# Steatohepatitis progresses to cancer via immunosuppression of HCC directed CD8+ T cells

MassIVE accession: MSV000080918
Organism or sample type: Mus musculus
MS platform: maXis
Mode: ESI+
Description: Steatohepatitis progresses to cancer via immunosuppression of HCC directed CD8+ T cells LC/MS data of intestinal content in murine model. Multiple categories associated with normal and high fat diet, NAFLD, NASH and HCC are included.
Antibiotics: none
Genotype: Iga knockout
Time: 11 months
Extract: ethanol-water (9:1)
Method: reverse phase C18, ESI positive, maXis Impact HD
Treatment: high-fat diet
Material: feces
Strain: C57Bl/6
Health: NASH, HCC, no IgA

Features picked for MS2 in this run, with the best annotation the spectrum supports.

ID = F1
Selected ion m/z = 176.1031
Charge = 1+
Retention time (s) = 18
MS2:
* 159.0762   100 C6H11N2O3+
* 176.1028   66 C6H14N3O3+ (precursor)
* 113.0701   22 C5H9N2O+
* 116.0694   10 C5H10NO2+ (piece *CCCC(N)C(=O)O)
* 130.0965   6 C5H12N3O+
* 160.0788   4
* 158.0919   4
* 157.0607   3
Annotation: C6H13N3O3, seen as [M+H]+. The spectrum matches Citrulline, N=C(O)NCCCC(N)C(=O)O (MSI level 2).

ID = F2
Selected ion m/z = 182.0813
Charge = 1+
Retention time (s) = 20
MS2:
* 182.0811   100 C9H12NO3+ (precursor)
* 136.0749   90 C8H10NO+
* 165.0539   81 C9H9O3+
* 123.0429   24 C7H7O2+
* 119.0473   10
* 147.0430   8 C9H7O2+
* 137.0777   6
* 166.0580   5
Annotation: [M+H]+, C9H11NO3, NC(Cc1ccc(O)cc1)C(=O)O, Tyrosine [level 2]. Compound class: Organic acids and derivatives > Carboxylic acids and derivatives.

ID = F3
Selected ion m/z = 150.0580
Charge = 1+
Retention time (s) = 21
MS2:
* 150.0579   100 C5H12NO2S+ (precursor)
* 133.0312   44 C5H9O2S+
* 104.0518   41 C4H10NS+
* 102.0534   10
* 134.0337   2
* 105.0539   2
* 85.0276   2
* 87.0236   1
Annotation: Methionine, CSCCC(N)C(=O)O; C5H11NO2S, [M+H]+. No standard was run. Confidence 0.91.
Ranked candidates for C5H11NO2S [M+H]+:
- Methionine, CSCCC(N)C(=O)O (0.91)
- other (0.09)

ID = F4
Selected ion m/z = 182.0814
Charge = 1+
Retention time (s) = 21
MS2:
* 136.0752   100 C8H10NO+
* 182.0813   89 C9H12NO3+ (precursor)
* 165.0546   73 C9H9O3+
* 123.0436   29 C7H7O2+
* 119.0482   18 C8H7O+
* 147.0450   15
* 137.0778   7
* 166.0565   4
Annotation: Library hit: Tyrosine; C9H11NO3; [M+H]+; OC(=O)C(N)Cc1ccc(O)cc1.

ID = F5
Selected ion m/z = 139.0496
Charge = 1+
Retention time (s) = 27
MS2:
* 139.0491   100 C6H7N2O2+ (precursor)
* 121.0383   19 C6H5N2O+
* 93.0451   4 C5H5N2+
* 122.0423   3
* 95.0609   2 C5H7N2+
* 98.9826   1
* 134.9944   1
* 98.9696   1
* 96.0640   1
* 97.0372   1
Annotation: Urocanic acid, C6H6N2O2, [M+H]+, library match (level 2). SMILES O=C(O)C=Cc1c[nH]cn1

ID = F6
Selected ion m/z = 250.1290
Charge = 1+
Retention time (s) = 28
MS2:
* 232.1178   100 C10H18NO5+
* 250.1281   69 C10H20NO6+ (precursor)
* 186.1127   44
* 214.1073   42 C10H16NO4+
* 132.1002   41
* 118.0869   29
* 168.0643   24 C8H10NO3+
* 120.0651   20 C4H10NO3+
* 186.0746   16 C8H12NO4+
* 86.0944   15
* 102.0380   13
* 233.1311   13
* 144.0648   11 C6H10NO3+
* 216.1237   10
* 186.0204   10
* 204.1255   10
* 85.0273   10 C4H5O2+
* 196.0942   10
* 84.0359   9
* 87.1208   9
* 136.0498   9
* 109.0336   9
* 138.0562   9
* 204.0902   8
* 114.0901   8 C6H12NO+
* 136.0778   8
* 203.9990   8
* 244.1318   8
* 112.0163   7
* 124.0744   7 C7H10NO+
* 129.1050   7
* 168.0985   7
* 195.1159   7
* 84.0790   7
* 85.0835   7
* 99.0591   7
Annotation: The ion is C10H20NO6+. Confidence 0.96.
Ranked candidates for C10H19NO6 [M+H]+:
- Conagenin, CC(O)C(C)C(O)C(=O)NC(C)(CO)C(=O)O (0.14)
- other (0.86)

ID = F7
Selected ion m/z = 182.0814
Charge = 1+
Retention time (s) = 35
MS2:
* 182.0813   100 C9H12NO3+ (precursor)
* 136.0753   87 C8H10NO+
* 165.0543   76 C9H9O3+
* 123.0432   23 C7H7O2+
* 119.0480   11 C8H7O+
* 147.0439   8 C9H7O2+
* 166.0576   7
* 137.0788   5
Annotation: Putatively Tyrosine (C9H11NO3, [M+H]+): NC(Cc1ccc(O)cc1)C(=O)O. Compound class: Organic acids and derivatives / Carboxylic acids and derivatives.

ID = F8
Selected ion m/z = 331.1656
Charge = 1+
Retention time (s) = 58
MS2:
* 166.0858   100 C9H12NO2+
* 120.0805   50 C8H10N+
* 167.0925   10 C9H13NO2+•
* 312.3033   5
* 149.0602   4
* 329.1804   4
* 216.0964   4
* 121.0825   3
* 201.1227   3
* 131.0488   3
Annotation: The ion is C18H23N2O4+. Likely class: Carboxylic acids and derivatives. Confidence 1.00.

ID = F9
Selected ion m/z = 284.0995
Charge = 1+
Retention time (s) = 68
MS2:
* 152.0560   100 C5H6N5O+
* 166.0863   14
* 153.0444   11
* 135.0301   7 C5H3N4O+
* 120.0813   7
* 165.0517   7
* 169.1292   7
* 187.1046   6
* 282.1416   5
* 164.9863   5
* 95.0891   5
* 182.0785   4
* 178.0821   4
* 199.1179   3
* 100.1149   3
* 247.0698   3
* 265.2541   3
* 241.0992   3
* 198.1173   3
* 204.0862   3
* 222.1257   3
* 267.1104   3
Annotation: Ion C10H14N5O5+, likely [M+H]+ of C10H13N5O5; structure open. Confidence 0.82.

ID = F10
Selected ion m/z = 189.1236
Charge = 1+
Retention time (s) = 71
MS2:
* 189.1241   100 C8H17N2O3+ (precursor)
* 143.1174   78 C7H15N2O+
* 132.1017   59 C6H14NO2+
* 86.0946   22
* 144.1178   7
* 171.1146   7
* 75.0521   4
* 87.0960   4
* 133.1037   4
* 166.9871   3
* 130.9966   3
Annotation: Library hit: Gly-Leu; C8H16N2O3; [M+H]+; C(C(C)C)C(NC(=O)CN)C(=O)O. A positional isomer or stereoisomer could give the same spectrum.

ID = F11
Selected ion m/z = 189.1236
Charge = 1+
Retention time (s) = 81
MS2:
* 189.1238   100 C8H17N2O3+ (precursor)
* 143.1171   76 C7H15N2O+
* 132.1014   54 C6H14NO2+
* 86.0948   24
* 171.1121   7 C8H15N2O2+
* 144.1198   5
* 87.0992   4
* 118.0853   3
* 75.0527   3
Annotation: [M+H]+, C8H16N2O3, CC(C)CC(NC(=O)CN)C(=O)O, Gly-Leu [level 2] Isomers are not excluded.

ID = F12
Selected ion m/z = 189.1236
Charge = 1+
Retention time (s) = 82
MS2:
* 189.1236   100 C8H17N2O3+ (precursor)
* 143.1174   85 C7H15N2O+
* 132.1015   63 C6H14NO2+
* 86.0950   22
* 171.1129   9 C8H15N2O2+
* 144.1216   6
* 75.0555   3
* 118.0857   3
Annotation: The ion is C8H17N2O3+. Likely class: Carboxylic acids and derivatives. Confidence 1.00.
